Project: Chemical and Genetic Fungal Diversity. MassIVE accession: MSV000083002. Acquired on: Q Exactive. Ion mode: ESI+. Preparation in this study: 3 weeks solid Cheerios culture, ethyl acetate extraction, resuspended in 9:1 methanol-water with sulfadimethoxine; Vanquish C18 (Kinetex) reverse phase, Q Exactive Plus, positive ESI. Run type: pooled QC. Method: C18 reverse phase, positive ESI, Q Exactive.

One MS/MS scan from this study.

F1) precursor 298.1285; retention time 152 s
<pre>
57.0702  54 = C4H9+
67.0543  52 = C5H7+
71.0857  63 = C5H11+
81.0699  91 = C6H9+
83.0856  55 = C6H11+
84.0808  102 = C5H10N+
95.0855  86 = C7H11+
105.0699  70 = C8H9+
109.1012  57 = C8H13+
123.1168  60 = C9H15+
133.0648  233 = C9H9O+
135.0441  231 = C8H7O2+
148.0392  189 = C8H6NO2+
148.0754  111 = C9H10NO+
158.0600  65 = C10H8NO+
159.0653  66 = C7H11O4+
161.0596  121 = C10H9O2+
161.0958  64 = C11H13O+
163.1230  109
173.0549  74
176.0706  321 = C10H10NO2+
179.0701  70 = C10H11O3+
189.0914  97 = C12H13O2+
192.0655  114 = C10H10NO3+
205.0822  105
206.0634  129
208.0968  999 = C11H14NO3+ (C3H6O3 lost)
209.1002  82
216.1231  441 = C10H18NO4+ (C4H2O2 lost)
227.0224  62
237.1068  128
249.1071  81
252.0688  311
256.2635  84
279.2317  82
280.1190  116 = C14H18NO5+ (H2O lost)
</pre>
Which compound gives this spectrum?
Tentative composition C14H20NO6+.
